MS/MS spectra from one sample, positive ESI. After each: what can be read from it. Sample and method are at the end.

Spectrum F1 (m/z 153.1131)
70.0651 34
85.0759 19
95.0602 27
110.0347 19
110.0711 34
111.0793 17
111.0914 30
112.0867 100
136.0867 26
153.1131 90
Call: The ion is C7H13N4+. Observed at 4.0 min.
Peaks:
- 70.0651 C4H8N+ (loss of C3H5N3)
- 85.0759 C4H9N2+ (loss of C3H4N2)
- 95.0602 C5H7N2+ (loss of C2H6N2)
- 110.0711 C5H8N3+ (loss of C2H5N)
- 111.0914 C6H11N2+ (loss of CH2N2)
- 112.0867 C5H10N3+ (loss of C2H3N)
- 136.0867 C7H10N3+ (loss of NH3)
- 153.1131 C7H13N4+ (precursor)

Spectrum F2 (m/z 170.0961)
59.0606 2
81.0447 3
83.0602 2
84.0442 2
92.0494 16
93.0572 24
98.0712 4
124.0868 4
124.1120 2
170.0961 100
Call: The ion is C12H12N+. Likely class: Benzene and substituted derivatives. Observed at 3.9 min.
Peaks:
- 92.0494 C6H6N+ (loss of C6H6)
- 93.0572 C6H7N+•
- 170.0961 C12H12N+ (precursor)

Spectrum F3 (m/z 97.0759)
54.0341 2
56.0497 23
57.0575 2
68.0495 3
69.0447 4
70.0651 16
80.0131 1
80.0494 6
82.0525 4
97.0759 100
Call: The ion is C5H9N2+. Observed at 3.9 min.
Peaks:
- 54.0341 C3H4N+ (loss of C2H5N)
- 56.0497 C3H6N+ (loss of C2H3N)
- 68.0495 C4H6N+ (loss of CH3N)
- 69.0447 C3H5N2+ (loss of C2H4)
- 70.0651 C4H8N+ (loss of HCN)
- 80.0494 C5H6N+ (loss of NH3)
- 97.0759 C5H9N2+ (precursor)

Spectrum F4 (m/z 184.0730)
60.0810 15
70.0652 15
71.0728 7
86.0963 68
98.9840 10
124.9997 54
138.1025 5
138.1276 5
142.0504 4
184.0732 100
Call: The ion is C5H15NO4P+. Possibly formed in the source. Observed at 3.7 min.
Peaks:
- 60.0810 C3H10N+
- 70.0652 C4H8N+
- 86.0963 C5H12N+ (loss of H3PO4)
- 98.9840 H4O4P+ (loss of C5H11N)
- 124.9997 C2H6O4P+ (loss of C3H9N)
- 184.0732 C5H15NO4P+ (precursor)

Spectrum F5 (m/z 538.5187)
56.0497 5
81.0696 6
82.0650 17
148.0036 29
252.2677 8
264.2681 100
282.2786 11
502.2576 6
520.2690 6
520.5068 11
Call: [M+H]+ of Cer 18:1;O2/16:0, C34H67NO3 (rule-based lipid annotation). Double-bond positions are not determined. Observed at 4.1 min.
Peaks:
- 56.0497 C3H6N+
- 81.0696 C6H9+
- 82.0650 C5H8N+
- 252.2677 C17H34N+
- 264.2681 C18H34N+
- 282.2786 C18H36NO+
- 520.5068 C34H66NO2+ (loss of H2O)

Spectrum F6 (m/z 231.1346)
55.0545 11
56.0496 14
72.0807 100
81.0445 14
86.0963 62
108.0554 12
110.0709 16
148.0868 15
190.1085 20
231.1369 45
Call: The ion is C11H15N6+. Another ion of the same compound would help confirm this. Observed at 4.0 min.
Peaks:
- 55.0545 C4H7+
- 56.0496 C3H6N+
- 72.0807 C4H10N+
- 81.0445 C4H5N2+
- 86.0963 C5H12N+
- 108.0554 C5H6N3+
- 110.0709 C5H8N3+
- 148.0868 C8H10N3+ (loss of C3H5N3)
- 190.1085 C9H12N5+ (loss of C2H3N)
- 231.1369 C11H15N6+ (precursor)

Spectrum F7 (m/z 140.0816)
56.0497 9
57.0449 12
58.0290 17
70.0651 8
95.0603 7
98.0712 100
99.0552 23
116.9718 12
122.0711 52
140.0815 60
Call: The ion is C6H10N3O+. Observed at 4.2 min.
Peaks:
- 56.0497 C3H6N+ (loss of C3H4N2O)
- 57.0449 C2H5N2+ (loss of C4H5NO)
- 58.0290 C2H4NO+ (loss of C4H6N2)
- 70.0651 C4H8N+ (loss of C2H2N2O)
- 95.0603 C5H7N2+ (loss of CH3NO)
- 98.0712 C4H8N3+ (loss of C2H2O)
- 99.0552 C4H7N2O+ (loss of C2H3N)
- 122.0711 C6H8N3+ (loss of H2O)
- 140.0815 C6H10N3O+ (precursor)

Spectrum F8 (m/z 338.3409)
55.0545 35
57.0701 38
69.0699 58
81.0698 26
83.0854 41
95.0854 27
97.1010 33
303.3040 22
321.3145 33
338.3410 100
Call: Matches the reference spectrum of FA 22:1 amide: C22H43NO, ion [M+H]+. Double-bond position and branching are not determined. Observed at 3.5 min.
Peaks:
- 55.0545 C4H7+
- 57.0701 C4H9+
- 69.0699 C5H9+
- 81.0698 C6H9+
- 83.0854 C6H11+
- 95.0854 C7H11+
- 97.1010 C7H13+
- 303.3040 C22H39+ (loss of H2O + NH3)
- 321.3145 C22H41O+ (loss of NH3)
- 338.3410 C22H44NO+ (precursor)

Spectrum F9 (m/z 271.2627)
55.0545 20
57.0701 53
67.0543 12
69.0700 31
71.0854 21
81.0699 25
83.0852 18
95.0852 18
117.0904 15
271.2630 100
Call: C17H35O2+; most likely C17H34O2 as [M+H]+. No structure assigned. Likely class: Fatty Acyls. Observed at 3.6 min.
Peaks:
- 55.0545 C4H7+
- 57.0701 C4H9+
- 67.0543 C5H7+
- 69.0700 C5H9+
- 71.0854 C5H11+
- 81.0699 C6H9+
- 83.0852 C6H11+
- 95.0852 C7H11+
- 117.0904 C6H13O2+
- 271.2630 C17H35O2+ (precursor)

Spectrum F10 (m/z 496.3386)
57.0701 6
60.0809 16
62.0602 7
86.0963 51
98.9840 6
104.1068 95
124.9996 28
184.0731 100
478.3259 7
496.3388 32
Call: LPC 16:0, C24H50NO7P, [M+H]+; lysophosphatidylcholine by its class-specific fragments. Branching and the place of the chain on the backbone are not determined. Observed at 3.4 min.
Peaks:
- 57.0701 C4H9+
- 60.0809 C3H10N+
- 62.0602 C2H8NO+
- 86.0963 C5H12N+
- 98.9840 H4O4P+
- 104.1068 C5H14NO+
- 124.9996 C2H6O4P+
- 184.0731 C5H15NO4P+
- 496.3388 C24H51NO7P+ (precursor)

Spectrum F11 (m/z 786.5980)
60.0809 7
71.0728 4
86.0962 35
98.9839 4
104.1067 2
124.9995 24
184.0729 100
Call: Level 3: PC 36:2 | C44H84NO8P | [M+H]+. Only the total of carbons and double bonds is known. Observed at 4.1 min.
Peaks:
- 60.0809 C3H10N+
- 86.0962 C5H12N+
- 98.9839 H4O4P+
- 124.9995 C2H6O4P+
- 184.0729 C5H15NO4P+

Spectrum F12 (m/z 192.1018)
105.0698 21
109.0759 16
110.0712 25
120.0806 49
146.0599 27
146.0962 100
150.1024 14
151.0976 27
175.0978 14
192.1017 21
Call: The ion is C11H14NO2+. Observed at 4.0 min.
Peaks:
- 105.0698 C8H9+ (loss of C3H5NO2)
- 120.0806 C8H10N+ (loss of C3H4O2)
- 146.0599 C9H8NO+ (loss of C2H6O)
- 146.0962 C10H12N+ (loss of CH2O2)
- 192.1017 C11H14NO2+ (precursor)

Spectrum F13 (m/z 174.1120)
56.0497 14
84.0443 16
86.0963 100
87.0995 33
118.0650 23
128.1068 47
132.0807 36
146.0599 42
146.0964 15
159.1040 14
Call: C8H16NO3+; most likely C8H15NO3 as [M+H]+. No structure assigned. Observed at 3.6 min.
Peaks:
- 56.0497 C3H6N+
- 84.0443 C4H6NO+ (loss of C4H10O2)
- 86.0963 C5H12N+ (loss of C3H4O3)
- 128.1068 C7H14NO+ (loss of CH2O2)
Chance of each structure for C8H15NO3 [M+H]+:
- N-acetyl-l-leucine, CC(=O)NC(CC(C)C)C(=O)O: 0.31
- N-Acetyl-allo-isoleucine, CCC(C)C(NC(C)=O)C(=O)O: 0.16
- N-acetyl-d-norleucine, CCCCC(NC(C)=O)C(=O)O: 0.05
- other: 0.48

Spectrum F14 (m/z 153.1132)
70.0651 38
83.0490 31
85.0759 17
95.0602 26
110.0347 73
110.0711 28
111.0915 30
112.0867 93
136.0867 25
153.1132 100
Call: The ion is C7H13N4+. Observed at 3.6 min.
Peaks:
- 70.0651 C4H8N+ (loss of C3H5N3)
- 85.0759 C4H9N2+ (loss of C3H4N2)
- 95.0602 C5H7N2+ (loss of C2H6N2)
- 110.0711 C5H8N3+ (loss of C2H5N)
- 111.0915 C6H11N2+ (loss of CH2N2)
- 112.0867 C5H10N3+ (loss of C2H3N)
- 136.0867 C7H10N3+ (loss of NH3)
- 153.1132 C7H13N4+ (precursor)

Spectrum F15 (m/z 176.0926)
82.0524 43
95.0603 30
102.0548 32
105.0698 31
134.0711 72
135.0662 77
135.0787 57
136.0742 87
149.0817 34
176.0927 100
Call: The ion is C8H10N5+. Observed at 3.9 min.
Peaks:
- 95.0603 C5H7N2+ (loss of C3H3N3)
- 134.0711 C7H8N3+ (loss of CH2N2)
- 135.0662 C6H7N4+ (loss of C2H3N)
- 135.0787 C7H9N3+•
- 136.0742 C6H8N4+•
- 149.0817 C7H9N4+ (loss of HCN)
- 176.0927 C8H10N5+ (precursor)

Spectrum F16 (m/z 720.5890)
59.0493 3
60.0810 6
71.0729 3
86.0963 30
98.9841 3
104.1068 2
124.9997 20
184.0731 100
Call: Lipid: PC O-32:0 (C40H82NO7P, [M+H]+). Observed at 4.0 min.
Peaks:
- 60.0810 C3H10N+
- 86.0963 C5H12N+
- 124.9997 C2H6O4P+
- 184.0731 C5H15NO4P+

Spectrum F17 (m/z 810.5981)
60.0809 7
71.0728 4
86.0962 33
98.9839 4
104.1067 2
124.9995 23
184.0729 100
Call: Lipid: PC 38:4 (C46H84NO8P, [M+H]+). Observed at 3.8 min.
Peaks:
- 60.0809 C3H10N+
- 86.0962 C5H12N+
- 98.9839 H4O4P+
- 124.9995 C2H6O4P+
- 184.0729 C5H15NO4P+

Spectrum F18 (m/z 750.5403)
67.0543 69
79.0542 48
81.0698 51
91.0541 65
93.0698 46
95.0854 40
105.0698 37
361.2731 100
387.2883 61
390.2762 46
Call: The ion is C43H77NO7P+. Likely class: Glycerophospholipids. Observed at 3.8 min.
Peaks:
- 67.0543 C5H7+
- 79.0542 C6H7+
- 81.0698 C6H9+
- 91.0541 C7H7+
- 93.0698 C7H9+
- 95.0854 C7H11+
- 105.0698 C8H9+
- 361.2731 C23H37O3+
- 387.2883 C25H39O3+
- 390.2762 C20H41NO4P+

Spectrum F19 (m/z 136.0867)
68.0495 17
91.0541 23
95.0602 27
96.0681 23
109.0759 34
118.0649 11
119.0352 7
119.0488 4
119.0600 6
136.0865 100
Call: The ion is C7H10N3+. Observed at 4.2 min.
Peaks:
- 68.0495 C4H6N+ (loss of C3H4N2)
- 95.0602 C5H7N2+ (loss of C2H3N)
- 109.0759 C6H9N2+ (loss of HCN)
- 119.0600 C7H7N2+ (loss of NH3)
- 136.0865 C7H10N3+ (precursor)

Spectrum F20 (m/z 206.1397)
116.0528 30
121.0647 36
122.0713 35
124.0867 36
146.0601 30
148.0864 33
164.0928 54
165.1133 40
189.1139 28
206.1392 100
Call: Ion formula probably C10H16N5+. Observed at 4.1 min.
Peaks:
- 122.0713 C6H8N3+ (loss of C4H8N2)
- 124.0867 C6H10N3+ (loss of C4H6N2)
- 148.0864 C8H10N3+ (loss of C2H6N2)
- 164.0928 C7H10N5+ (loss of C3H6)
- 165.1133 C8H13N4+ (loss of C2H3N)
- 189.1139 C10H13N4+ (loss of NH3)
- 206.1392 C10H16N5+ (precursor)

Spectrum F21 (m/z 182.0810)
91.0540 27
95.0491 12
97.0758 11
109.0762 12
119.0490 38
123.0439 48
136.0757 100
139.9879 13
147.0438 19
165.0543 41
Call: C9H11NO3, [M+H]+: Tyrosine or an isomer (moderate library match). NC(Cc1ccc(O)cc1)C(=O)O. Belongs to Organic acids and derivatives > Carboxylic acids and derivatives. Observed at 4.0 min.
Peaks:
- 91.0540 C7H7+ (loss of C2H5NO3)
- 95.0491 C6H7O+ (loss of C3H5NO2)
- 119.0490 C8H7O+ (loss of CH5NO2)
- 123.0439 C7H7O2+ (loss of C2H5NO)
- 136.0757 C8H10NO+ (loss of CH2O2)
- 147.0438 C9H7O2+ (loss of H2O + NH3)
- 165.0543 C9H9O3+ (loss of NH3)

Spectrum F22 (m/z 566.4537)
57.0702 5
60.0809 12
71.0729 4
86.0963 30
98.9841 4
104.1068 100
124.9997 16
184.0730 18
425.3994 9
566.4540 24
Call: C30H65NO6P+; most likely C30H64NO6P as [M+H]+. No structure assigned. Likely class: Glycerophospholipids. Observed at 3.5 min.
Peaks:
- 57.0702 C4H9+
- 60.0809 C3H10N+
- 86.0963 C5H12N+
- 98.9841 H4O4P+
- 104.1068 C5H14NO+
- 124.9997 C2H6O4P+
- 184.0730 C5H15NO4P+
- 425.3994 C27H53O3+
- 566.4540 C30H65NO6P+ (precursor)

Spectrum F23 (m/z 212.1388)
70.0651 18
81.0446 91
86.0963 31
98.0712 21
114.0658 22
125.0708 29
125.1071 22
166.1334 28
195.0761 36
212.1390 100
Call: C10H18N3O2+; most likely C10H17N3O2 as [M+H]+. No structure assigned. Likely class: Carboxylic acids and derivatives. Observed at 4.0 min.
Peaks:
- 70.0651 C4H8N+
- 81.0446 C4H5N2+
- 86.0963 C5H12N+
- 98.0712 C4H8N3+
- 114.0658 C4H8N3O+ (loss of C6H10O)
- 125.0708 C6H9N2O+ (loss of C4H9NO)
- 125.1071 C7H13N2+ (loss of C3H5NO2)
- 166.1334 C9H16N3+ (loss of CH2O2)
- 212.1390 C10H18N3O2+ (precursor)

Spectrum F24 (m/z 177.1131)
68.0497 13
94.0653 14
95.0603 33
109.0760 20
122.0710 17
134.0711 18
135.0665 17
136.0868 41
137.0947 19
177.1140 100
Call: The ion is C9H13N4+. Observed at 3.7 min.
Peaks:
- 68.0497 C4H6N+
- 94.0653 C6H8N+ (loss of C3H5N3)
- 95.0603 C5H7N2+ (loss of C4H6N2)
- 109.0760 C6H9N2+ (loss of C3H4N2)
- 122.0710 C6H8N3+ (loss of C3H5N)
- 134.0711 C7H8N3+ (loss of C2H5N)
- 135.0665 C6H7N4+ (loss of C3H6)
- 136.0868 C7H10N3+ (loss of C2H3N)
- 137.0947 C7H11N3+•
- 177.1140 C9H13N4+ (precursor)

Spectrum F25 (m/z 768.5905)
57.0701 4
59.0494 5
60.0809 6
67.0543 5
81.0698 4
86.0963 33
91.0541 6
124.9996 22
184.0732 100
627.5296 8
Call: [M+H]+ of PC O-36:4, C44H82NO7P (rule-based lipid annotation). Observed at 3.7 min.
Peaks:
- 57.0701 C4H9+
- 59.0494 C3H7O+
- 60.0809 C3H10N+
- 67.0543 C5H7+
- 86.0963 C5H12N+
- 91.0541 C7H7+
- 124.9996 C2H6O4P+
- 184.0732 C5H15NO4P+

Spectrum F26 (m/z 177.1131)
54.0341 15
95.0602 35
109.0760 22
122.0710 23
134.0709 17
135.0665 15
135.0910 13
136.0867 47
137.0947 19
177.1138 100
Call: The ion is C9H13N4+. Observed at 4.0 min.
Peaks:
- 54.0341 C3H4N+
- 95.0602 C5H7N2+ (loss of C4H6N2)
- 109.0760 C6H9N2+ (loss of C3H4N2)
- 122.0710 C6H8N3+ (loss of C3H5N)
- 134.0709 C7H8N3+ (loss of C2H5N)
- 135.0665 C6H7N4+ (loss of C3H6)
- 135.0910 C8H11N2+ (loss of CH2N2)
- 136.0867 C7H10N3+ (loss of C2H3N)
- 137.0947 C7H11N3+•
- 177.1138 C9H13N4+ (precursor)

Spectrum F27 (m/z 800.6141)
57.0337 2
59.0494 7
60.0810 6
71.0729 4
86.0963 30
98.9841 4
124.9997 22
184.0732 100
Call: The ion is C45H87NO8P+. Observed at 4.2 min.
Peaks:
- 59.0494 C3H7O+
- 60.0810 C3H10N+
- 86.0963 C5H12N+
- 124.9997 C2H6O4P+
- 184.0732 C5H15NO4P+

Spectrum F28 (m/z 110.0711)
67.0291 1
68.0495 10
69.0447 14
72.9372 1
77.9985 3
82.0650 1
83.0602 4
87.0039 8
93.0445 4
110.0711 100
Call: The ion is C5H8N3+. Observed at 4.0 min.
Peaks:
- 67.0291 C3H3N2+ (loss of C2H5N)
- 68.0495 C4H6N+ (loss of CH2N2)
- 69.0447 C3H5N2+ (loss of C2H3N)
- 83.0602 C4H7N2+ (loss of HCN)
- 93.0445 C5H5N2+ (loss of NH3)
- 110.0711 C5H8N3+ (precursor)

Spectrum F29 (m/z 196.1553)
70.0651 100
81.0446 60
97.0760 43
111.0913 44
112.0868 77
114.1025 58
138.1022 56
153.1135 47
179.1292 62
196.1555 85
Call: The ion is C9H18N5+. Observed at 4.1 min.
Peaks:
- 70.0651 C4H8N+
- 81.0446 C4H5N2+
- 97.0760 C5H9N2+ (loss of C4H9N3)
- 111.0913 C6H11N2+ (loss of C3H7N3)
- 112.0868 C5H10N3+ (loss of C4H8N2)
- 114.1025 C5H12N3+ (loss of C4H6N2)
- 138.1022 C7H12N3+ (loss of C2H6N2)
- 153.1135 C7H13N4+ (loss of C2H5N)
- 179.1292 C9H15N4+ (loss of NH3)
- 196.1555 C9H18N5+ (precursor)

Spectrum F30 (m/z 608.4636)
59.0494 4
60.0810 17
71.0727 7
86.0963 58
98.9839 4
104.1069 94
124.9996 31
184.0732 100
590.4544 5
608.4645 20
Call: Fragments are those of a lysophosphatidylcholine. Mass fits LPC 24:0, C32H66NO7P, as [M+H]+. The spectrum gives chain length, not branching or attachment site. Observed at 3.5 min.
Peaks:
- 60.0810 C3H10N+
- 86.0963 C5H12N+
- 104.1069 C5H14NO+
- 124.9996 C2H6O4P+
- 184.0732 C5H15NO4P+
- 590.4544 C32H65NO6P+ (loss of H2O)
- 608.4645 C32H67NO7P+ (precursor)

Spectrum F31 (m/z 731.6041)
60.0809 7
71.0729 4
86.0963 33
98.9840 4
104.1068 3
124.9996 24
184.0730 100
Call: Fragments are those of a sphingomyelin. Mass fits SM 36:1;O2, C41H83N2O6P, as [M+H]+. Sum composition; the individual chains are not resolved. Observed at 3.7 min.
Peaks:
- 60.0809 C3H10N+
- 86.0963 C5H12N+
- 98.9840 H4O4P+
- 124.9996 C2H6O4P+
- 184.0730 C5H15NO4P+

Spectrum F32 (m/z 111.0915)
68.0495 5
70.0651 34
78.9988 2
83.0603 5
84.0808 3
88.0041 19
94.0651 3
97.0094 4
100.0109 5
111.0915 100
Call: The ion is C6H11N2+. Observed at 3.9 min.
Peaks:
- 68.0495 C4H6N+ (loss of C2H5N)
- 70.0651 C4H8N+ (loss of C2H3N)
- 83.0603 C4H7N2+ (loss of C2H4)
- 84.0808 C5H10N+ (loss of HCN)
- 94.0651 C6H8N+ (loss of NH3)
- 111.0915 C6H11N2+ (precursor)

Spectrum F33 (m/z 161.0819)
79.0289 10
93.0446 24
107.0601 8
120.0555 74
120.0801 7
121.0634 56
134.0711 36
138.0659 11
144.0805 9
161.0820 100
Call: The ion is C8H9N4+. Observed at 4.0 min.
Peaks:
- 79.0289 C4H3N2+ (loss of C4H6N2)
- 93.0446 C5H5N2+ (loss of C3H4N2)
- 107.0601 C6H7N2+ (loss of C2H2N2)
- 120.0555 C6H6N3+ (loss of C2H3N)
- 121.0634 C6H7N3+•
- 134.0711 C7H8N3+ (loss of HCN)
- 161.0820 C8H9N4+ (precursor)

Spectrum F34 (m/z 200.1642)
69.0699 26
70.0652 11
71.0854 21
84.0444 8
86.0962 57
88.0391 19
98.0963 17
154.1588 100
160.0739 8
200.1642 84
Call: The ion is C11H22NO2+. Likely class: Carboxylic acids and derivatives. Observed at 3.7 min.
Peaks:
- 69.0699 C5H9+
- 70.0652 C4H8N+
- 71.0854 C5H11+
- 84.0444 C4H6NO+
- 86.0962 C5H12N+
- 88.0391 C3H6NO2+
- 98.0963 C6H12N+
- 154.1588 C10H20N+ (loss of CH2O2)
- 200.1642 C11H22NO2+ (precursor)

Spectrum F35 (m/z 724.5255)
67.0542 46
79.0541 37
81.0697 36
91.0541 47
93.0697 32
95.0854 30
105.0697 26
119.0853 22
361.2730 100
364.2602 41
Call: The ion is C41H75NO7P+. Likely class: Glycerophospholipids. Observed at 3.8 min.
Peaks:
- 67.0542 C5H7+
- 79.0541 C6H7+
- 81.0697 C6H9+
- 91.0541 C7H7+
- 93.0697 C7H9+
- 95.0854 C7H11+
- 105.0697 C8H9+
- 119.0853 C9H11+
- 361.2730 C23H37O3+
- 364.2602 C18H39NO4P+

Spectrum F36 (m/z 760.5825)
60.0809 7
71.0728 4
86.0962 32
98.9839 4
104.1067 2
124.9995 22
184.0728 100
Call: phosphatidylcholine; PC 34:1; C42H82NO8P; [M+H]+. Observed at 3.8 min.
Peaks:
- 60.0809 C3H10N+
- 86.0962 C5H12N+
- 124.9995 C2H6O4P+
- 184.0728 C5H15NO4P+

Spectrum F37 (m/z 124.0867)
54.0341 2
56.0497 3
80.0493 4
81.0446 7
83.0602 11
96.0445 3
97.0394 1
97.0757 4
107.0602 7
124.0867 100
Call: The ion is C6H10N3+. Observed at 4.0 min.
Peaks:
- 54.0341 C3H4N+ (loss of C3H6N2)
- 56.0497 C3H6N+ (loss of C3H4N2)
- 80.0493 C5H6N+ (loss of CH4N2)
- 81.0446 C4H5N2+ (loss of C2H5N)
- 83.0602 C4H7N2+ (loss of C2H3N)
- 97.0757 C5H9N2+ (loss of HCN)
- 107.0602 C6H7N2+ (loss of NH3)
- 124.0867 C6H10N3+ (precursor)

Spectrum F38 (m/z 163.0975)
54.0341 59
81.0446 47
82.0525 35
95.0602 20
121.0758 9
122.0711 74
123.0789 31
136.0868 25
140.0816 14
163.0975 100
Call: The ion is C8H11N4+. Observed at 4.0 min.
Peaks:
- 54.0341 C3H4N+
- 81.0446 C4H5N2+ (loss of C4H6N2)
- 95.0602 C5H7N2+ (loss of C3H4N2)
- 121.0758 C7H9N2+ (loss of CH2N2)
- 122.0711 C6H8N3+ (loss of C2H3N)
- 123.0789 C6H9N3+•
- 136.0868 C7H10N3+ (loss of HCN)
- 163.0975 C8H11N4+ (precursor)

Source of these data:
Organism: Mus musculus
Mass spectrometer: Q Exactive
Preparation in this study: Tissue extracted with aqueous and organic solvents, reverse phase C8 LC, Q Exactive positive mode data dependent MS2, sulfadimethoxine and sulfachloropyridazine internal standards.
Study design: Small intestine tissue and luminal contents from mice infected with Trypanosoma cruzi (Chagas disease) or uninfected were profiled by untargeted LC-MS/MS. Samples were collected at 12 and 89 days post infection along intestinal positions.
Distance from anus: 10 cm
Method: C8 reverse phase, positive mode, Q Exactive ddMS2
Health: healthy
Material: small intestine tissue
Setting: ileum
Treatment: uninfected control
Time: 12 days post infection
Data set: Mice GIMap Small-Intestine Positive
